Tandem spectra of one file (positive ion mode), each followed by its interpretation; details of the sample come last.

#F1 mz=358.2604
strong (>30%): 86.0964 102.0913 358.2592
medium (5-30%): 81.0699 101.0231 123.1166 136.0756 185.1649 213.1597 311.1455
Ion formula C19H36NO5+; adduct and structure open. (p = 0.90). RT 187 s.
Assigned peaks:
- 81.0699 C6H9+
- 86.0964 C5H12N+
- 101.0231 C4H5O3+
- 102.0913 C5H12NO+
- 123.1166 C9H15+
- 136.0756 C8H10NO+
- 358.2592 C19H36NO5+ precursor

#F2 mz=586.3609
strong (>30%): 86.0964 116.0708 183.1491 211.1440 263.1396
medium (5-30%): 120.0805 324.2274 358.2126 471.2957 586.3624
Likely formula C31H47N5O6 ([M+H]+, ion C31H48N5O6+). Likely class: Polypeptides. (p = 0.98). RT 188 s.
Assigned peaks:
- 86.0964 C5H12N+
- 116.0708 C5H10NO2+
- 120.0805 C8H10N+
- 183.1491 C10H19N2O+
- 211.1440 C11H19N2O2+
- 263.1396 C14H19N2O3+
- 324.2274 C17H30N3O3+
- 358.2126 C20H28N3O3+
- 471.2957 C26H39N4O4+
- 586.3624 C31H48N5O6+ precursor

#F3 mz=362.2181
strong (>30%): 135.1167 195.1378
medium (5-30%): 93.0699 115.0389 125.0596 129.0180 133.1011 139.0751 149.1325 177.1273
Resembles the [M+NH4]+ spectrum of 2-[2-[(Z)-pent-2-enyl]-3-[3,4,5-trihydroxy-6-(hydroxymethyl)oxan-2-yl]oxycyclopentyl]acetic acid (CCC=CCC1C(CC(=O)O)CCC1OC1OC(CO)C(O)C(O)C1O, m/z 392.2279); the precursor differs by -CH2O. Ion C17H32NO7+, neutral C17H28O7. Treat the relationship as a lead only. RT 189 s.
Assigned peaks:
- 93.0699 C7H9+
- 115.0389 C5H7O3+
- 125.0596 C7H9O2+
- 133.1011 C10H13+
- 135.1167 C10H15+
- 139.0751 C8H11O2+
- 149.1325 C11H17+
- 177.1273 C12H17O+
- 195.1378 C12H19O2+

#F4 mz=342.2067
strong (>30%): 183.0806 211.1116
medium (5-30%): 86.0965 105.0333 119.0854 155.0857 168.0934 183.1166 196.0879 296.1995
Tentative composition C21H28NO3+. (p = 0.67). RT 192 s.
Assigned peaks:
- 86.0965 C5H12N+
- 105.0333 C7H5O+
- 119.0854 C9H11+
- 155.0857 C12H11+
- 168.0934 C13H12+•
- 183.0806 C13H11O+
- 183.1166 C14H15+
- 211.1116 C15H15O+
- 296.1995 C20H26NO+ (CH2O2 lost)

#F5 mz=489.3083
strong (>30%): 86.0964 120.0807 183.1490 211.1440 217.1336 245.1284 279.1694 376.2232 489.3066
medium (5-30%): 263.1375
Likely formula C26H40N4O5 ([M+H]+, ion C26H41N4O5+). Likely class: Polypeptides. (p = 0.99). RT 192 s.
Assigned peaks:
- 86.0964 C5H12N+
- 120.0807 C8H10N+
- 183.1490 C10H19N2O+
- 211.1440 C11H19N2O2+
- 217.1336 C13H17N2O+
- 245.1284 C14H17N2O2+
- 263.1375 C14H19N2O3+
- 279.1694 C15H23N2O3+
- 376.2232 C20H30N3O4+
- 489.3066 C26H41N4O5+ precursor

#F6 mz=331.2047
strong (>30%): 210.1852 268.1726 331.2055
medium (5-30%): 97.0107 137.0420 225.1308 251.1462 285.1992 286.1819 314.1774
Ion formula C16H31N2O3S+; adduct and structure open. Likely class: Carboxylic acids and derivatives. (p = 0.96). RT 193 s.
Assigned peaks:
- 97.0107 C5H5S+
- 137.0420 C8H9S+
- 210.1852 C13H24NO+
- 225.1308 C13H21OS+
- 251.1462 C15H23OS+ (CH8N2O2 lost)
- 268.1726 C15H26NOS+ (CH5NO2 lost)
- 285.1992 C15H29N2OS+ (CH2O2 lost)
- 286.1819 C15H28NO2S+ (CH3NO lost)
- 314.1774 C16H28NO3S+ (NH3 lost)
- 331.2055 C16H31N2O3S+ precursor

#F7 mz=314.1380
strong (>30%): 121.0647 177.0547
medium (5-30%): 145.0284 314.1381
Ion formula C18H20NO4+; adduct and structure open. Likely class: Phenols. (p = 1.00). RT 193 s.
Assigned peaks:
- 121.0647 C8H9O+
- 145.0284 C9H5O2+
- 177.0547 C10H9O3+
- 314.1381 C18H20NO4+ precursor

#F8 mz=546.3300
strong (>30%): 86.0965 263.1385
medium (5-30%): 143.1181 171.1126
Ion formula C28H44N5O6+; adduct and structure open. (p = 0.94). RT 196 s.
Assigned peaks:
- 86.0965 C5H12N+
- 143.1181 C7H15N2O+
- 171.1126 C8H15N2O2+
- 263.1385 C14H19N2O3+

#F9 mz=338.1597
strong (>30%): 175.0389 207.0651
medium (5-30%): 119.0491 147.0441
Ion formula C17H24NO6+; adduct and structure open. Likely class: Carboxylic acids and derivatives. (p = 1.00). RT 205 s.
Assigned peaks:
- 119.0491 C8H7O+
- 147.0441 C9H7O2+
- 175.0389 C10H7O3+
- 207.0651 C11H11O4+

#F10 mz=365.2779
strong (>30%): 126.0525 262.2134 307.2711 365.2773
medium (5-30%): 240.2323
[M+Na]+ of C19H38N2O3: Lauramidopropyl betaine, CCCCCCCCCCCC(=O)NCCC[N+](C)(C)CC(=O)[O-], or an isomer much like it. Likely class: Carboxylic acids and derivatives. (p = 0.94). RT 255 s.
Assigned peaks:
- 126.0525 C4H9NNaO2+
- 240.2323 C15H30NO+
- 262.2134 C15H29NNaO+
- 307.2711 C17H36N2NaO+ (C2H2O2 lost)
- 365.2773 C19H38N2NaO3+ precursor
Structure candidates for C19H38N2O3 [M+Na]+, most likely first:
- Lauramidopropyl betaine, CCCCCCCCCCCC(=O)NCCC[N+](C)(C)CC(=O)[O-] (0.94)
- something else (0.06)

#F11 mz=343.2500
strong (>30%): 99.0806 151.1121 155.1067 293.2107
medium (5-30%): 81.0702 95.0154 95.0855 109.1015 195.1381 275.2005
Likely formula C19H34O5 ([M+H]+, ion C19H35O5+). Likely class: Fatty Acyls. (p = 0.94). RT 281 s.
Assigned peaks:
- 81.0702 C6H9+
- 95.0855 C7H11+
- 99.0806 C6H11O+
- 109.1015 C8H13+
- 151.1121 C10H15O+
- 155.1067 C9H15O2+
- 195.1381 C12H19O2+
- 275.2005 C18H27O2+ (CH8O3 lost)
- 293.2107 C18H29O3+ (CH6O2 lost)

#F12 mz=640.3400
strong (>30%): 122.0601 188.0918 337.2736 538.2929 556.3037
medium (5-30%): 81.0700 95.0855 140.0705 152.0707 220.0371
Likely formula C29H54NO12P ([M+H]+, ion C29H55NO12P+). (p = 0.93). RT 297 s.
Assigned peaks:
- 81.0700 C6H9+
- 95.0855 C7H11+
- 122.0601 C7H8NO+
- 140.0705 C7H10NO2+
- 152.0707 C8H10NO2+
- 188.0918 C8H14NO4+
- 220.0371 C7H11NO5P+
- 337.2736 C21H37O3+
- 538.2929 C28H45NO7P+
- 556.3037 C28H47NO8P+ (CH8O4 lost)
Structure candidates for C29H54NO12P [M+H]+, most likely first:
- CCCCCC=CCC=CCCCCCCCC(=O)OCC(O)COP(=O)(O)OCCNCC1(O)OCC(O)C(O)C1O (0.39)
- CCCCCC=CCC=CCCCCCCCC(=O)OC(CO)COP(=O)(O)OCCNCC1(O)OCC(O)C(O)C1O (0.27)
- Hexosyl LPE 18:2, CCCCCC=CCC=CCCCCCCCC(=O)OC(CO)COP(=O)(O)OCCNC1OC(CO)C(O)C(O)C1O (0.06)
- something else (0.28)

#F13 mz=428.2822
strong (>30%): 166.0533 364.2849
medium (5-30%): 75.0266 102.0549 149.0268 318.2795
Likely formula C23H41NO4S ([M+H]+, ion C23H42NO4S+). Likely class: Carboxylic acids and derivatives. (p = 0.98). RT 315 s.
Assigned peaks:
- 75.0266 C3H7S+
- 102.0549 C4H8NO2+
- 149.0268 C5H9O3S+
- 166.0533 C5H12NO3S+
- 318.2795 C21H36NO+
- 364.2849 C22H38NO3+ (CH4OS lost)

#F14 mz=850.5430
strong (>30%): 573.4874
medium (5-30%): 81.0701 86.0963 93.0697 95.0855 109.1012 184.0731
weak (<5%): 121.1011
Ion formula C43H81NO13P+; adduct and structure open. Likely class: Glycerophospholipids. (p = 0.99). RT 322 s.
Assigned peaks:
- 81.0701 C6H9+
- 93.0697 C7H9+
- 95.0855 C7H11+
- 109.1012 C8H13+
- 121.1011 C9H13+
- 184.0731 C5H15NO4P+
- 573.4874 C37H65O4+

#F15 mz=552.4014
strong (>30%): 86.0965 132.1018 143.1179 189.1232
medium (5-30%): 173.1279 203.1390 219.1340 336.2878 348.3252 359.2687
Likely formula C30H53N3O6 ([M+H]+, ion C30H54N3O6+). (p = 0.95). RT 324 s.
Assigned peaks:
- 86.0965 C5H12N+
- 132.1018 C6H14NO2+
- 143.1179 C7H15N2O+
- 173.1279 C8H17N2O2+
- 189.1232 C8H17N2O3+
- 203.1390 C9H19N2O3+
- 219.1340 C9H19N2O4+
- 336.2878 C21H38NO2+
- 348.3252 C23H42NO+
- 359.2687 C22H35N2O2+

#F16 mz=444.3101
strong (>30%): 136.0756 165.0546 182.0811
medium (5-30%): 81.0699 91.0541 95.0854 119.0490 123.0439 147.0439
Lipid FA 18:2 amide of tyrosine (C27H41NO4, [M+H]+), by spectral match. (N-acyl amide). RT 325 s.
Assigned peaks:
- 81.0699 C6H9+
- 91.0541 C7H7+
- 95.0854 C7H11+
- 119.0490 C8H7O+
- 123.0439 C7H7O2+
- 136.0756 C8H10NO+
- 147.0439 C9H7O2+
- 165.0546 C9H9O3+
- 182.0811 C9H12NO3+

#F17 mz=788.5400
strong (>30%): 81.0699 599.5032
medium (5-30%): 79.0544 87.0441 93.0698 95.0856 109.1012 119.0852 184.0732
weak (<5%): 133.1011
Ion formula C42H79NO10P+; adduct and structure open. Likely class: Glycerophospholipids. (p = 0.92). RT 326 s.
Assigned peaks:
- 79.0544 C6H7+
- 81.0699 C6H9+
- 87.0441 C4H7O2+
- 93.0698 C7H9+
- 95.0856 C7H11+
- 109.1012 C8H13+
- 119.0852 C9H11+
- 133.1011 C10H13+
- 184.0732 C5H15NO4P+
- 599.5032 C39H67O4+

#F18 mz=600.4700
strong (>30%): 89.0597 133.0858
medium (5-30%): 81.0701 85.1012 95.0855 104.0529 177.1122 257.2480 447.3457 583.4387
Tentative: Polidocanol (C30H62O10, [M+NH4]+), CCCCCCCCCCCCOCCOCCOCCOCCOCCOCCOCCOCCOCCO, or a close isomer. The spectrum does not place double bonds or branches. Compound class: Organic oxygen compounds / Organooxygen compounds. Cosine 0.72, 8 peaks. RT 327 s.
Assigned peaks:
- 85.1012 C6H13+
- 89.0597 C4H9O2+
- 133.0858 C6H13O3+
- 177.1122 C8H17O4+
- 257.2480 C16H33O2+
- 583.4387 C30H63O10+ (NH3 lost)

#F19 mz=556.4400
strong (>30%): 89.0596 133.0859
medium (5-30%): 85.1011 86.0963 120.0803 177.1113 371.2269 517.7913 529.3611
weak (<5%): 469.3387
Ion formula C28H62NO9+; adduct and structure open. Likely class: Organooxygen compounds. (p = 1.00). RT 328 s.
Assigned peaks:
- 85.1011 C6H13+
- 89.0596 C4H9O2+
- 133.0859 C6H13O3+
- 177.1113 C8H17O4+
- 371.2269 C16H35O9+
- 469.3387 C23H49O9+ (C5H13N lost)

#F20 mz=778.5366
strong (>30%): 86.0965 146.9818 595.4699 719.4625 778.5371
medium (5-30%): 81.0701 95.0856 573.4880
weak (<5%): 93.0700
Likely formula C42H78NO8P ([M+Na]+, ion C42H78NNaO8P+). Likely class: Glycerophospholipids. (p = 0.92). RT 338 s.
Assigned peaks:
- 81.0701 C6H9+
- 86.0965 C5H12N+
- 93.0700 C7H9+
- 95.0856 C7H11+
- 146.9818 C2H5NaO4P+
- 719.4625 C39H69NaO8P+ (C3H9N lost)
- 778.5371 C42H78NNaO8P+ precursor

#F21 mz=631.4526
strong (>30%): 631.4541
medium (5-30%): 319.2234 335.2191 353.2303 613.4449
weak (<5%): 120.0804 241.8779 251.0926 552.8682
Likely formula C36H64O7 ([M+Na]+, ion C36H64NaO7+). Likely class: Fatty Acyls. (p = 0.92). RT 340 s.
Assigned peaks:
- 251.0926 C13H15O5+
- 319.2234 C18H32NaO3+
- 335.2191 C18H32NaO4+
- 613.4449 C36H62NaO6+ (H2O lost)
- 631.4541 C36H64NaO7+ precursor

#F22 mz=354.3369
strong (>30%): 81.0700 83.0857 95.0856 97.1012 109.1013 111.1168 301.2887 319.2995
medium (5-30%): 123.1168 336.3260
Ion formula C22H44NO2+; adduct and structure open. (p = 0.96). RT 343 s.
Assigned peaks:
- 81.0700 C6H9+
- 83.0857 C6H11+
- 95.0856 C7H11+
- 97.1012 C7H13+
- 109.1013 C8H13+
- 111.1168 C8H15+
- 123.1168 C9H15+
- 301.2887 C22H37+ (2 H2O + NH3 lost)
- 319.2995 C22H39O+ (H2O + NH3 lost)
- 336.3260 C22H42NO+ (H2O lost)

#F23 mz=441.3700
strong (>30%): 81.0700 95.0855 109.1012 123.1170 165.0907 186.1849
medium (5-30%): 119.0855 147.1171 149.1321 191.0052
Ion formula C30H49O2+; adduct and structure open. (p = 1.00). RT 345 s.
Assigned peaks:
- 81.0700 C6H9+
- 95.0855 C7H11+
- 109.1012 C8H13+
- 119.0855 C9H11+
- 123.1170 C9H15+
- 147.1171 C11H15+
- 149.1321 C11H17+
- 165.0907 C10H13O2+
Structure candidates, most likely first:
- Protopanaxatriol, CC(C)=CCCC(C)(O)C1CCC2(C)C1C(O)CC1C3(C)CCC(O)C(C)(C)C3C(O)CC12C as [M+H-2H2O]+ (0.08)
- CC(CCC1OC1(C)C)C1CCC2(C)C3CCC4C(C)(C)C(=O)CCC45CC35CCC12C as [M+H]+ (0.03)
- something else (0.89)

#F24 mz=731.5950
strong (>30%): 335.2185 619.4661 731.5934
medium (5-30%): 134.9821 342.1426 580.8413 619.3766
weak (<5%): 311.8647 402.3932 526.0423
No confident match or formula. RT 363 s.

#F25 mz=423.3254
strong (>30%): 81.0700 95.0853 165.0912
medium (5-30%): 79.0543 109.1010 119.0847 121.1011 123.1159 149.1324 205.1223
Ion formula C29H43O2+; adduct and structure open. Likely class: Prenol lipids. (p = 1.00). RT 376 s.
Assigned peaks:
- 79.0543 C6H7+
- 81.0700 C6H9+
- 95.0853 C7H11+
- 109.1010 C8H13+
- 119.0847 C9H11+
- 121.1011 C9H13+
- 123.1159 C9H15+
- 149.1324 C11H17+
- 165.0912 C10H13O2+
- 205.1223 C13H17O2+
Structure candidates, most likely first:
- Vatiquinone, CC(C)=CCCC(C)=CCCC(C)=CCCC(C)(O)CCC1=C(C)C(=O)C(C)=C(C)C1=O as [M+H-H2O]+ (0.30)
- CC(C)=CCCC(C)=CC=CC(C)=CCCC1(C)CCc2c(C)c(O)c(C)c(C)c2O1 as [M+H]+ (0.10)
- something else (0.60)

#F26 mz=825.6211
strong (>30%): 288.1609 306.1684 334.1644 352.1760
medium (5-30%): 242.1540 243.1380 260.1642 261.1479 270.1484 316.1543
Not annotated. RT 389 s.

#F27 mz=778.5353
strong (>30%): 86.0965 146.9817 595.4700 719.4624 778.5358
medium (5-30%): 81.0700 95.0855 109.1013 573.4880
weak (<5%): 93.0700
Likely formula C42H78NO8P ([M+Na]+, ion C42H78NNaO8P+). Likely class: Glycerophospholipids. (p = 0.95). RT 461 s.
Assigned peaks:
- 81.0700 C6H9+
- 86.0965 C5H12N+
- 93.0700 C7H9+
- 95.0855 C7H11+
- 109.1013 C8H13+
- 146.9817 C2H5NaO4P+
- 719.4624 C39H69NaO8P+ (C3H9N lost)
- 778.5358 C42H78NNaO8P+ precursor

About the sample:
Source: Zea mays
Instrument: Q-Exactive
Preparation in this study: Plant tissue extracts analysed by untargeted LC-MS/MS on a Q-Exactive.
Sample: treatment: uninoculated control; time: time point T1; material: seed
Project: Corn Time Laps II
Keywords: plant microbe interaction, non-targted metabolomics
